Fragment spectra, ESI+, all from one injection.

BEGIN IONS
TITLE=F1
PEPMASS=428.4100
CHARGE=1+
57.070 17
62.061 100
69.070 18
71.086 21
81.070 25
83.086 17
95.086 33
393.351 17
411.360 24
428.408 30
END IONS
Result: Likely formula C26H53NO3 ([M+H]+, ion C26H54NO3+). (p = 0.82). Retention time: 362 s.
Peak formulas, by exact mass: m/z 57.070 C4H9+; m/z 62.061 C2H8NO+; m/z 69.070 C5H9+; m/z 71.086 C5H11+; m/z 81.070 C6H9+; m/z 83.086 C6H11+; m/z 95.086 C7H11+; m/z 428.408 C26H54NO3+ (precursor)

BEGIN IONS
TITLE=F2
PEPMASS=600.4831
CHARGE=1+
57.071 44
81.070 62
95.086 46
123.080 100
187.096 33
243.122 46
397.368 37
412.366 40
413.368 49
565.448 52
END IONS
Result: Likely formula C34H62O7 ([M+NH4]+, ion C34H66NO7+). Class: Glycerolipids. (p = 0.91). Retention time: 365 s.
Peak formulas, by exact mass: m/z 57.071 C4H9+; m/z 81.070 C6H9+; m/z 95.086 C7H11+; m/z 123.080 C8H11O+; m/z 187.096 C9H15O4+; m/z 243.122 C12H19O5+; m/z 397.368 C25H49O3+; m/z 565.448 C34H61O6+

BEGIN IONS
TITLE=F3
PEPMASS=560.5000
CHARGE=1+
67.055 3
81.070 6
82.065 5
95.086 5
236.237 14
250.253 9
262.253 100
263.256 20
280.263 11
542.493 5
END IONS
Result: Likely formula C36H65NO3 ([M+H]+, ion C36H66NO3+). Class: Sphingolipids. (p = 0.94). Retention time: 369 s.
Peak formulas, by exact mass: m/z 81.070 C6H9+; m/z 82.065 C5H8N+; m/z 95.086 C7H11+; m/z 236.237 C16H30N+; m/z 250.253 C17H32N+; m/z 262.253 C18H32N+; m/z 280.263 C18H34NO+; m/z 542.493 C36H64NO2+

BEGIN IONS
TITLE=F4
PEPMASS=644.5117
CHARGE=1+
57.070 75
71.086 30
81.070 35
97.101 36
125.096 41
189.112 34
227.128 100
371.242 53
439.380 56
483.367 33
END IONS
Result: Ion formula C36H70NO8+; adduct and structure open. Class: Glycerolipids. (p = 1.00). Retention time: 371 s.
Peak formulas, by exact mass: m/z 57.070 C4H9+; m/z 71.086 C5H11+; m/z 81.070 C6H9+; m/z 97.101 C7H13+; m/z 125.096 C8H13O+; m/z 189.112 C9H17O4+; m/z 227.128 C12H19O4+; m/z 371.242 C20H35O6+; m/z 439.380 C27H51O4+; m/z 483.367 C28H51O6+

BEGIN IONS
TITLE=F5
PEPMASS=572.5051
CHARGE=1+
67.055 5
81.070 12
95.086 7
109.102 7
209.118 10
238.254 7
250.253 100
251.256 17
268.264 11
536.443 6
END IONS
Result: C37H66NO3+ fits the precursor and fragments; [M+H]+ of C37H65NO3. Structure not assigned. Retention time: 372 s.
Peak formulas, by exact mass: m/z 67.055 C5H7+; m/z 81.070 C6H9+; m/z 95.086 C7H11+; m/z 109.102 C8H13+; m/z 209.118 C12H17O3+; m/z 238.254 C16H32N+; m/z 250.253 C17H32N+; m/z 268.264 C17H34NO+

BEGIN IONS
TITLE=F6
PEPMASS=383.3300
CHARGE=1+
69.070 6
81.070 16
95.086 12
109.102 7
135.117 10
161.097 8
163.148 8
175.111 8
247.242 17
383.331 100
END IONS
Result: Level 3: C27H42O | [M+H]+ | Cholest-4,6-Dien-3-One or isomer | CC(C)CCCC(C)C1CCC2C3C=CC4=CC(=O)CCC4(C)C3CCC12C The spectrum does not separate it from CC(C)CCCC(C)C1CCC2C3=CC=C4CC(=O)CCC4(C)C3CCC21C. (Lipids and lipid-like molecules > Steroids and steroid derivatives). Retention time: 376 s.
Peak formulas, by exact mass: m/z 81.070 C6H9+; m/z 95.086 C7H11+; m/z 109.102 C8H13+; m/z 135.117 C10H15+; m/z 161.097 C11H13O+; m/z 163.148 C12H19+; m/z 175.111 C12H15O+; m/z 247.242 C18H31+; m/z 383.331 C27H43O+ (precursor)

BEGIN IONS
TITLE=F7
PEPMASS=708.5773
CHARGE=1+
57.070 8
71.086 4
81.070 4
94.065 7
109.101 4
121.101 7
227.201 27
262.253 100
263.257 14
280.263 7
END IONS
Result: Likely formula C42H79NO8 ([M+H-H2O]+, ion C42H78NO7+). Class: Sphingolipids. (p = 0.92). Retention time: 383 s.
Peak formulas, by exact mass: m/z 57.070 C4H9+; m/z 71.086 C5H11+; m/z 94.065 C6H8N+; m/z 121.101 C9H13+; m/z 227.201 C14H27O2+; m/z 262.253 C18H32N+; m/z 280.263 C18H34NO+

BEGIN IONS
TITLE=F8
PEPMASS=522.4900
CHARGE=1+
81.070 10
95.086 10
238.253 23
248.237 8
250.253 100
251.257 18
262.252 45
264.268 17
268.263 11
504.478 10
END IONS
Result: Likely formula C33H63NO3 ([M+H]+, ion C33H64NO3+). Class: Sphingolipids. (p = 0.95). Retention time: 383 s.
Peak formulas, by exact mass: m/z 81.070 C6H9+; m/z 95.086 C7H11+; m/z 238.253 C16H32N+; m/z 248.237 C17H30N+; m/z 250.253 C17H32N+; m/z 262.252 C18H32N+; m/z 264.268 C18H34N+; m/z 268.263 C17H34NO+; m/z 504.478 C33H62NO2+

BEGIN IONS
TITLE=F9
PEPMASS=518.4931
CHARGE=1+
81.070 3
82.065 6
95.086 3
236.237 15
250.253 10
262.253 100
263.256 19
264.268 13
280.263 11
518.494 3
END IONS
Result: Ion formula C34H64NO2+; adduct and structure open. Class: Sphingolipids. (p = 1.00). Retention time: 388 s.
Peak formulas, by exact mass: m/z 82.065 C5H8N+; m/z 236.237 C16H30N+; m/z 250.253 C17H32N+; m/z 262.253 C18H32N+; m/z 264.268 C18H34N+; m/z 280.263 C18H34NO+; m/z 518.494 C34H64NO2+ (precursor)

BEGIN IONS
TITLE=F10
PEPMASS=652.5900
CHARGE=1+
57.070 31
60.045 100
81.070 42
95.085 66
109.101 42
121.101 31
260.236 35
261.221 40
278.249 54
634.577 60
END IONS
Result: Level 4: C40H77NO5 | [M+H]+. Retention time: 395 s.
Peak formulas, by exact mass: m/z 57.070 C4H9+; m/z 60.045 C2H6NO+; m/z 81.070 C6H9+; m/z 95.085 C7H11+; m/z 109.101 C8H13+; m/z 121.101 C9H13+; m/z 260.236 C18H30N+; m/z 261.221 C18H29O+; m/z 278.249 C18H32NO+; m/z 634.577 C40H76NO4+

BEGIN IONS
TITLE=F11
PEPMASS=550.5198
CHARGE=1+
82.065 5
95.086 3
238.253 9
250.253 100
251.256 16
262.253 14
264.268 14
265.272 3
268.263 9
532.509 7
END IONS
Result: Likely formula C35H67NO3 ([M+H]+, ion C35H68NO3+). Class: Sphingolipids. (p = 0.96). Retention time: 403 s.
Peak formulas, by exact mass: m/z 82.065 C5H8N+; m/z 238.253 C16H32N+; m/z 250.253 C17H32N+; m/z 262.253 C18H32N+; m/z 264.268 C18H34N+; m/z 268.263 C17H34NO+; m/z 532.509 C35H66NO2+

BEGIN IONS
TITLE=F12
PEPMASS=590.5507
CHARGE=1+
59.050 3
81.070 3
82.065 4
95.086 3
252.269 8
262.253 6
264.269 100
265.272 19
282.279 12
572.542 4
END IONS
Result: Lipid: Cer 18:1;O2/20:2 (C38H71NO3, [M+H]+). Retention time: 425 s.
Peak formulas, by exact mass: m/z 252.269 C17H34N+; m/z 262.253 C18H32N+; m/z 264.269 C18H34N+; m/z 282.279 C18H36NO+; m/z 572.542 C38H70NO2+

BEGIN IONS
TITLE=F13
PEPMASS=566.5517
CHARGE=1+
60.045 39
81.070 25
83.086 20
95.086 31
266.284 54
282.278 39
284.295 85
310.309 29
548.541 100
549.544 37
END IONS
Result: Ion formula C36H72NO3+; adduct and structure open. Class: Sphingolipids. (p = 0.99). Retention time: 444 s.
Peak formulas, by exact mass: m/z 60.045 C2H6NO+; m/z 81.070 C6H9+; m/z 83.086 C6H11+; m/z 95.086 C7H11+; m/z 266.284 C18H36N+; m/z 282.278 C18H36NO+; m/z 284.295 C18H38NO+; m/z 310.309 C20H40NO+; m/z 548.541 C36H70NO2+

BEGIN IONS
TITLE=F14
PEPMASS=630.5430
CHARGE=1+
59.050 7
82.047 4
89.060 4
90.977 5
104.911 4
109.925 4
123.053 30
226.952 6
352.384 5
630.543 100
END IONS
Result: Ion formula C38H73NNaO4+; adduct and structure open. This ion alone may not settle the call. (p = 0.96). Retention time: 459 s.
Peak formulas, by exact mass: m/z 59.050 C3H7O+; m/z 630.543 C38H73NNaO4+ (precursor)

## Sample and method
Sample origin: Homo sapiens
Acquired on: Q Exactive
Sample: extract: ethanol-water (9:1); time: day 4; method: C18 reverse phase, positive ESI, Q Exactive; material: feces
